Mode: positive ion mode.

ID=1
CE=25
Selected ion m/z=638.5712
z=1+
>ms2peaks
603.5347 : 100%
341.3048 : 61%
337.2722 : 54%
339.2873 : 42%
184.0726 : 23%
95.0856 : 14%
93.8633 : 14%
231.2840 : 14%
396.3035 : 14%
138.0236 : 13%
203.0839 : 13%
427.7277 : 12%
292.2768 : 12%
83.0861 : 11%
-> Fragments are those of a diacylglycerol. Mass fits DG 18:0_18:2, C39H72O5, as [M+NH4]+. Retention 1373 s.
Peak assignments: 83.0861 C6H11+ | 95.0856 C7H11+ | 341.3048 C21H41O3+ | 603.5347 C39H71O4+ (H2O + NH3 lost)

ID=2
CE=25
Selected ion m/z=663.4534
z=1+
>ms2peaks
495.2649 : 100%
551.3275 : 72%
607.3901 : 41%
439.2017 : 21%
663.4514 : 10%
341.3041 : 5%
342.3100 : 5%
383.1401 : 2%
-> C42H63O4P, seen as [M+H]+. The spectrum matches Tris(2,4-di-tert-butylphenyl)phosphate, c1(OP(=O)(Oc2ccc(C(C)(C)C)cc2C(C)(C)C)Oc2ccc(C(C)(C)C)cc2C(C)(C)C)ccc(C(C)(C)C)cc1C(C)(C)C (MSI level 2). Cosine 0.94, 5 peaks. Retention 1373 s.
Peak assignments: 383.1401 C22H24O4P+ | 495.2649 C30H40O4P+ (C12H24 lost) | 551.3275 C34H48O4P+ (C8H16 lost) | 607.3901 C38H56O4P+ (C4H8 lost) | 663.4514 C42H64O4P+ precursor

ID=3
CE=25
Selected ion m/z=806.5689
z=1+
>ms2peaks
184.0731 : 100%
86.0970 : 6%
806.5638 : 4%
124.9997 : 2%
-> [M+H]+ of PC 38:6, C46H80NO8P. Estimated probability 0.97. Retention 1374 s.
Peak assignments: 86.0970 C5H12N+ | 184.0731 C5H15NO4P+ | 806.5638 C46H81NO8P+ precursor

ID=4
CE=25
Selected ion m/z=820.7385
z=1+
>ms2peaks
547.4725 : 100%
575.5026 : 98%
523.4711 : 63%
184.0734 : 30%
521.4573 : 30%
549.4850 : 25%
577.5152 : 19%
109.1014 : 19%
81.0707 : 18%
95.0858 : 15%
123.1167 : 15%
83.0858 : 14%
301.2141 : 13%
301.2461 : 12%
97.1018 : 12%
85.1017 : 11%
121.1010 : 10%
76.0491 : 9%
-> Level 3: TG 48:2 | C51H94O6 | [M+NH4]+. Sum composition; the individual chains are not resolved. Retention 1375 s.
Peak assignments: 81.0707 C6H9+ | 83.0858 C6H11+ | 85.1017 C6H13+ | 95.0858 C7H11+ | 97.1018 C7H13+ | 109.1014 C8H13+ | 121.1010 C9H13+ | 123.1167 C9H15+ | 521.4573 C33H61O4+ | 523.4711 C33H63O4+ | 547.4725 C35H63O4+ | 575.5026 C37H67O4+

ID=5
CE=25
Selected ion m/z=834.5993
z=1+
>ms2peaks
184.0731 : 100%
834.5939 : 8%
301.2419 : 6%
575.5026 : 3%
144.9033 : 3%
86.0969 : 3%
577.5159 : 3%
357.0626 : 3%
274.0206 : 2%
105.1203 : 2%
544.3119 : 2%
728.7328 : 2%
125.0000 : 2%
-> Fragments are those of a phosphatidylcholine. Mass fits PC 40:6, C48H84NO8P, as [M+H]+. Sum composition; the individual chains are not resolved. Retention 1376 s.
Peak assignments: 184.0731 C5H15NO4P+ | 834.5939 C48H85NO8P+ precursor

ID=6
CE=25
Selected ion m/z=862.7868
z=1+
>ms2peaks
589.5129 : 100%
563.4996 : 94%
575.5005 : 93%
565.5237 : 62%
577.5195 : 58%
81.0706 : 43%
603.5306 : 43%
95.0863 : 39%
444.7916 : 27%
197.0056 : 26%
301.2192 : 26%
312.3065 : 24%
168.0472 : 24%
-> Lipid: TG 51:2 (C54H100O6, [M+NH4]+). Retention 1377 s.
Peak assignments: 81.0706 C6H9+ | 95.0863 C7H11+ | 577.5195 C37H69O4+

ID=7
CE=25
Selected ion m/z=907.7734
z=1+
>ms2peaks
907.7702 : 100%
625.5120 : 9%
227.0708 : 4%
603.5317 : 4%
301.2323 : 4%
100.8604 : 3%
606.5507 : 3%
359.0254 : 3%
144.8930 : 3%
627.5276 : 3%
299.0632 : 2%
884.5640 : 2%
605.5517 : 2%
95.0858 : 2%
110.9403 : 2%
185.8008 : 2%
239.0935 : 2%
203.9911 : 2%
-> No annotation. Retention 1378 s.

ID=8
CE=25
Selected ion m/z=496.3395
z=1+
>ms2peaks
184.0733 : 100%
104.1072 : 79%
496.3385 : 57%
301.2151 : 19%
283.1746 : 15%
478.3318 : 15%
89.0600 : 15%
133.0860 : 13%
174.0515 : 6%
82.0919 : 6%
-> Fragments are those of a lysophosphatidylcholine. Mass fits LPC 16:0, C24H50NO7P, as [M+H]+. Retention 1378 s.
Peak assignments: 104.1072 C5H14NO+ | 184.0733 C5H15NO4P+ | 478.3318 C24H49NO6P+ (H2O lost) | 496.3385 C24H51NO7P+ precursor

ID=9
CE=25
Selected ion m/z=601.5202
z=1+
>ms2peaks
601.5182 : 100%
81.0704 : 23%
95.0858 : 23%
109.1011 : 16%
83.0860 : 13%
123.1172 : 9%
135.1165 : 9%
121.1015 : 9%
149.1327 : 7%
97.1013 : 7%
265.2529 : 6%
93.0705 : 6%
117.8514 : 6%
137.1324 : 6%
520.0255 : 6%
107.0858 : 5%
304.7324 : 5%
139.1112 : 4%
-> Likely formula C39H70O5 ([M+H-H2O]+, ion C39H69O4+). Estimated probability 0.90. Retention 1378 s.
Peak assignments: 81.0704 C6H9+ | 83.0860 C6H11+ | 93.0705 C7H9+ | 95.0858 C7H11+ | 97.1013 C7H13+ | 107.0858 C8H11+ | 109.1011 C8H13+ | 121.1015 C9H13+ | 123.1172 C9H15+ | 135.1165 C10H15+ | 137.1324 C10H17+ | 139.1112 C9H15O+ | 149.1327 C11H17+ | 265.2529 C18H33O+ | 601.5182 C39H69O4+ precursor

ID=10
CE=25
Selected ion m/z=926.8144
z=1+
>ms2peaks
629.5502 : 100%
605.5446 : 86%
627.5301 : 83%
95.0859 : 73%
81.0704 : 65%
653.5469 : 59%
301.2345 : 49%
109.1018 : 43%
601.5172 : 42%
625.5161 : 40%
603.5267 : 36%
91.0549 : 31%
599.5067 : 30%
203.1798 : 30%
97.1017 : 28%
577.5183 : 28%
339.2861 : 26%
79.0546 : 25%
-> Lipid: TG 56:5 (C59H104O6, [M+NH4]+). Only the total of carbons and double bonds is known. Retention 1378 s.
Peak assignments: 79.0546 C6H7+ | 81.0704 C6H9+ | 91.0549 C7H7+ | 95.0859 C7H11+ | 97.1017 C7H13+ | 109.1018 C8H13+ | 203.1798 C15H23+ | 577.5183 C37H69O4+ | 599.5067 C39H67O4+ | 629.5502 C41H73O4+

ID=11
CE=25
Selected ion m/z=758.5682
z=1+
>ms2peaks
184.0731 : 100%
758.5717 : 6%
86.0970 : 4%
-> [M+H]+ of PC 34:2, C42H80NO8P. Estimated probability 0.99. Retention 1379 s.
Peak assignments: 184.0731 C5H15NO4P+ | 758.5717 C42H81NO8P+ precursor

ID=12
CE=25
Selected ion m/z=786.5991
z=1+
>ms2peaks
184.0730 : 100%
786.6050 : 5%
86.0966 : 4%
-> PC 36:2, C44H84NO8P, [M+H]+; phosphatidylcholine by its class-specific fragments. Retention 1379 s.
Peak assignments: 184.0730 C5H15NO4P+ | 786.6050 C44H85NO8P+ precursor

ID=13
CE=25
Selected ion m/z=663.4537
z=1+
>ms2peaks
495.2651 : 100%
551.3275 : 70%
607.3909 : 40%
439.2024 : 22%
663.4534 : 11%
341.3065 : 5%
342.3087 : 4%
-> [M+H]+ of Tris(2,4-di-tert-butylphenyl)phosphate (C42H63O4P); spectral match. CC(C)(C)c1ccc(OP(=O)(Oc2ccc(C(C)(C)C)cc2C(C)(C)C)Oc2ccc(C(C)(C)C)cc2C(C)(C)C)c(C(C)(C)C)c1. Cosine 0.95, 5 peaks. Retention 1380 s.
Peak assignments: 439.2024 C26H32O4P+ | 495.2651 C30H40O4P+ (C12H24 lost) | 551.3275 C34H48O4P+ (C8H16 lost) | 607.3909 C38H56O4P+ (C4H8 lost) | 663.4534 C42H64O4P+ precursor

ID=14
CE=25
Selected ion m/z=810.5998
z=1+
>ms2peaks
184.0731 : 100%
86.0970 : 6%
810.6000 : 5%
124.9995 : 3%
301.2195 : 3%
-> Lipid: PC 38:4 (C46H84NO8P, [M+H]+). Only the total of carbons and double bonds is known. Retention 1380 s.
Peak assignments: 86.0970 C5H12N+ | 184.0731 C5H15NO4P+ | 810.6000 C46H85NO8P+ precursor

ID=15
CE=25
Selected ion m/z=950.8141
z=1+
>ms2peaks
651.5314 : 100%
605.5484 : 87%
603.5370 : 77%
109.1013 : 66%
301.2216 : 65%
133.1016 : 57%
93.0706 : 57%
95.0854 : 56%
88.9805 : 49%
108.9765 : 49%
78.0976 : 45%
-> [M+NH4]+ of TG 58:7, C61H104O6 (rule-based lipid annotation). Only the total of carbons and double bonds is known. Retention 1380 s.
Peak assignments: 93.0706 C7H9+ | 95.0854 C7H11+ | 108.9765 CHO6+ | 109.1013 C8H13+ | 133.1016 C10H13+ | 603.5370 C39H71O4+

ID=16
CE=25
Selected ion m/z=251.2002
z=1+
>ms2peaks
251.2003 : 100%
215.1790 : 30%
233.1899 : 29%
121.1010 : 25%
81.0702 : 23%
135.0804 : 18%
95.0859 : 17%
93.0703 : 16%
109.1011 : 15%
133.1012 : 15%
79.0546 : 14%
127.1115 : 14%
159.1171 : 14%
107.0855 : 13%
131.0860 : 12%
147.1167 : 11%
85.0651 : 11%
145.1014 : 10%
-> The ion is C16H27O2+. Estimated probability 1.00. Retention 1380 s.
Peak assignments: 79.0546 C6H7+ (C10H20O2 lost) | 81.0702 C6H9+ (C10H18O2 lost) | 85.0651 C5H9O+ (C11H18O lost) | 93.0703 C7H9+ (C9H18O2 lost) | 95.0859 C7H11+ (C9H16O2 lost) | 107.0855 C8H11+ (C8H16O2 lost) | 109.1011 C8H13+ (C8H14O2 lost) | 121.1010 C9H13+ (C7H14O2 lost) | 127.1115 C8H15O+ (C8H12O lost) | 131.0860 C10H11+ (C6H16O2 lost) | 133.1012 C10H13+ (C6H14O2 lost) | 135.0804 C9H11O+ (C7H16O lost) | 147.1167 C11H15+ (C5H12O2 lost) | 215.1790 C16H23+ (2 H2O lost) | 233.1899 C16H25O+ (H2O lost) | 251.2003 C16H27O2+ precursor

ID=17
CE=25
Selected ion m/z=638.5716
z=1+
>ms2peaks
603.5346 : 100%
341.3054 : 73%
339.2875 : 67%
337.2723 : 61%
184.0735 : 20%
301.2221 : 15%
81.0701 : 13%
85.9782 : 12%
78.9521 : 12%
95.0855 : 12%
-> diacylglycerol; DG 18:0_18:2; C39H72O5; [M+NH4]+. Double-bond positions are not determined. Retention 1380 s.
Peak assignments: 81.0701 C6H9+ | 95.0855 C7H11+ | 341.3054 C21H41O3+ | 603.5346 C39H71O4+ (H2O + NH3 lost)

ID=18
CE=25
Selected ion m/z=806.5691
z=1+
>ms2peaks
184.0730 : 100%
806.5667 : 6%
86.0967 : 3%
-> [M+H]+ of PC 38:6, C46H80NO8P. Estimated probability 0.96. Retention 1381 s.
Peak assignments: 184.0730 C5H15NO4P+ | 806.5667 C46H81NO8P+ precursor

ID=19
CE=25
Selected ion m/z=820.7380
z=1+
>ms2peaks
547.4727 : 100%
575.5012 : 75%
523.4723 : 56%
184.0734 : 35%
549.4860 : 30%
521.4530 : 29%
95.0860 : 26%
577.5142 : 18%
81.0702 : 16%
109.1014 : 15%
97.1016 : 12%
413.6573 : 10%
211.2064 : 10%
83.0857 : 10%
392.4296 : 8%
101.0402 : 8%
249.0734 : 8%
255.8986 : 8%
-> Level 3: TG 48:2 | C51H94O6 | [M+NH4]+. Only the total of carbons and double bonds is known. Retention 1382 s.
Peak assignments: 81.0702 C6H9+ | 83.0857 C6H11+ | 95.0860 C7H11+ | 97.1016 C7H13+ | 109.1014 C8H13+ | 211.2064 C14H27O+ | 523.4723 C33H63O4+ | 547.4727 C35H63O4+

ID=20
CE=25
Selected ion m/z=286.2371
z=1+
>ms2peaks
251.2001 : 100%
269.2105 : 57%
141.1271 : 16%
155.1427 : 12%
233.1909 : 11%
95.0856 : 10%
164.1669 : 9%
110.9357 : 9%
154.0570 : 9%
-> Likely formula C16H28O3 ([M+NH4]+, ion C16H32NO3+). Estimated probability 0.83. Retention 1382 s.
Peak assignments: 95.0856 C7H11+ (C9H21NO3 lost) | 141.1271 C9H17O+ (C7H15NO2 lost) | 155.1427 C10H19O+ (C6H13NO2 lost) | 233.1909 C16H25O+ (2 H2O + NH3 lost) | 251.2001 C16H27O2+ (H2O + NH3 lost) | 269.2105 C16H29O3+ (NH3 lost)

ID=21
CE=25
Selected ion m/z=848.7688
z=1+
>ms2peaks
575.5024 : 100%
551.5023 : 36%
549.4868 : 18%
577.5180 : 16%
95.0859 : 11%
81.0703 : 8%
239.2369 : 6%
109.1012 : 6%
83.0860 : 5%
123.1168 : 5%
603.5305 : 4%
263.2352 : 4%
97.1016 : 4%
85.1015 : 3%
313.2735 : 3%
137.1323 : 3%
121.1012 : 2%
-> Level 3: TG 50:2 | C53H98O6 | [M+NH4]+. Only the total of carbons and double bonds is known. Retention 1383 s.
Peak assignments: 81.0703 C6H9+ | 83.0860 C6H11+ | 95.0859 C7H11+ | 109.1012 C8H13+ | 123.1168 C9H15+ | 239.2369 C16H31O+ | 549.4868 C35H65O4+ | 551.5023 C35H67O4+ | 575.5024 C37H67O4+ | 577.5180 C37H69O4+

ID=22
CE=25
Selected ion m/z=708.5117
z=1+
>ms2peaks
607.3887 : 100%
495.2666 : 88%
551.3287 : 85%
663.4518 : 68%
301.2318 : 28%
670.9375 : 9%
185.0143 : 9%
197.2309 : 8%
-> No annotation. Retention 1383 s.

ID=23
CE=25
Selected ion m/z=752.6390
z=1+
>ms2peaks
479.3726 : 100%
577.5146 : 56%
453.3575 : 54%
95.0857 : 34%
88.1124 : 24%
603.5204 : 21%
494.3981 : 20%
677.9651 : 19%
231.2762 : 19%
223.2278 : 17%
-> The ion is C45H86NO7+. Estimated probability 0.98. Retention 1385 s.
Peak assignments: 95.0857 C7H11+ | 453.3575 C27H49O5+ | 479.3726 C29H51O5+ | 494.3981 C30H54O5+• | 603.5204 C35H71O7+ (C10H15N lost)

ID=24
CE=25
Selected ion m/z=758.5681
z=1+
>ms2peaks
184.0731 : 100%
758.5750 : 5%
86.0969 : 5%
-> PC 34:2, C42H80NO8P, [M+H]+; phosphatidylcholine by its class-specific fragments. Retention 1386 s.
Peak assignments: 86.0969 C5H12N+ | 184.0731 C5H15NO4P+ | 758.5750 C42H81NO8P+ precursor

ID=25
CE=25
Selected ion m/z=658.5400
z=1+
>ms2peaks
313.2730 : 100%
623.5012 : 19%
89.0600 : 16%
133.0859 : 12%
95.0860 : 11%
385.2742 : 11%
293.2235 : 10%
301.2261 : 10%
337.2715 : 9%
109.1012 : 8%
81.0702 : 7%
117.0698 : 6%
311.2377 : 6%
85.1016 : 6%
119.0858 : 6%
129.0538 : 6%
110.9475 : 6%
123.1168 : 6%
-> Fragments are those of a diacylglycerol. Mass fits DG 16:0_22:6, C41H68O5, as [M+NH4]+. Chain lengths come from the fragments; sn-positions and double-bond positions are open. Retention 1386 s.
Peak assignments: 81.0702 C6H9+ | 85.1016 C6H13+ | 95.0860 C7H11+ | 109.1012 C8H13+ | 117.0698 C9H9+ | 119.0858 C9H11+ | 123.1168 C9H15+ | 311.2377 C22H31O+ | 313.2730 C19H37O3+ | 385.2742 C25H37O3+

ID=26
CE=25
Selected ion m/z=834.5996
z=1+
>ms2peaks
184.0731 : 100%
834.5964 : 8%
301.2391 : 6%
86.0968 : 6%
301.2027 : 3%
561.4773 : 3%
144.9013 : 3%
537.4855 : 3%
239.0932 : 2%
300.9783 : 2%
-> [M+H]+ of PC 40:6, C48H84NO8P (rule-based lipid annotation). Only the total of carbons and double bonds is known. Retention 1386 s.
Peak assignments: 86.0968 C5H12N+ | 184.0731 C5H15NO4P+ | 301.2391 C17H33O4+ | 834.5964 C48H85NO8P+ precursor

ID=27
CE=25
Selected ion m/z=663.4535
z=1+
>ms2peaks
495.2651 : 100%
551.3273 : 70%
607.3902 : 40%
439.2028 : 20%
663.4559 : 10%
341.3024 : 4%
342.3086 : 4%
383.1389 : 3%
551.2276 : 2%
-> Neutral formula C42H63O4P ([M+H]+); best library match Tris(2,4-di-tert-butylphenyl)phosphate, SMILES CC(C)(C)c1ccc(OP(=O)(Oc2ccc(C(C)(C)C)cc2C(C)(C)C)Oc2ccc(C(C)(C)C)cc2C(C)(C)C)c(C(C)(C)C)c1. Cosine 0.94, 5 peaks. May be an in-source fragment of scan 22. Retention 1387 s.
Peak assignments: 439.2028 C26H32O4P+ | 495.2651 C30H40O4P+ (C12H24 lost) | 551.3273 C34H48O4P+ (C8H16 lost) | 607.3902 C38H56O4P+ (C4H8 lost) | 663.4559 C42H64O4P+ precursor

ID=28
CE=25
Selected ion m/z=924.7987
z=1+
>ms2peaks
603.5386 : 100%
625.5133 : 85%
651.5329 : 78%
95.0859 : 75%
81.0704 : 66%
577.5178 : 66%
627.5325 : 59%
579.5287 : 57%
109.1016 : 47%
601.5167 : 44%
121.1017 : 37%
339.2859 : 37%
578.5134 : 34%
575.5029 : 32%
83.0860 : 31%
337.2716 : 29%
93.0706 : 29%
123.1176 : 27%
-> The ion is C59H106NO6+. Estimated probability 0.98. Retention 1387 s.
Peak assignments: 81.0704 C6H9+ | 83.0860 C6H11+ | 93.0706 C7H9+ | 95.0859 C7H11+ | 109.1016 C8H13+ | 121.1017 C9H13+ | 123.1176 C9H15+ | 575.5029 C37H67O4+ | 577.5178 C37H69O4+ | 578.5134 C36H68NO4+

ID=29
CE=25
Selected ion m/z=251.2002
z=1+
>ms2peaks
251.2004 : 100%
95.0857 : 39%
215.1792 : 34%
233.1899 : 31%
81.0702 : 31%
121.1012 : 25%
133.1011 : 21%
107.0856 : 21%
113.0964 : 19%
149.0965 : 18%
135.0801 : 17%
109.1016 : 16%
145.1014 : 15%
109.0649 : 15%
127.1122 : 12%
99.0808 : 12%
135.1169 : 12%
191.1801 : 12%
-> The ion is C16H27O2+. Estimated probability 1.00. Retention 1387 s.
Peak assignments: 81.0702 C6H9+ (C10H18O2 lost) | 95.0857 C7H11+ (C9H16O2 lost) | 99.0808 C6H11O+ (C10H16O lost) | 107.0856 C8H11+ (C8H16O2 lost) | 109.0649 C7H9O+ (C9H18O lost) | 109.1016 C8H13+ (C8H14O2 lost) | 113.0964 C7H13O+ (C9H14O lost) | 121.1012 C9H13+ (C7H14O2 lost) | 127.1122 C8H15O+ (C8H12O lost) | 133.1011 C10H13+ (C6H14O2 lost) | 135.0801 C9H11O+ (C7H16O lost) | 135.1169 C10H15+ (C6H12O2 lost) | 149.0965 C10H13O+ (C6H14O lost) | 191.1801 C14H23+ (C2H4O2 lost) | 215.1792 C16H23+ (2 H2O lost) | 233.1899 C16H25O+ (H2O lost) | 251.2004 C16H27O2+ precursor

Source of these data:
Instrument: Thermo Q Exactive Plus Orbitrap
Study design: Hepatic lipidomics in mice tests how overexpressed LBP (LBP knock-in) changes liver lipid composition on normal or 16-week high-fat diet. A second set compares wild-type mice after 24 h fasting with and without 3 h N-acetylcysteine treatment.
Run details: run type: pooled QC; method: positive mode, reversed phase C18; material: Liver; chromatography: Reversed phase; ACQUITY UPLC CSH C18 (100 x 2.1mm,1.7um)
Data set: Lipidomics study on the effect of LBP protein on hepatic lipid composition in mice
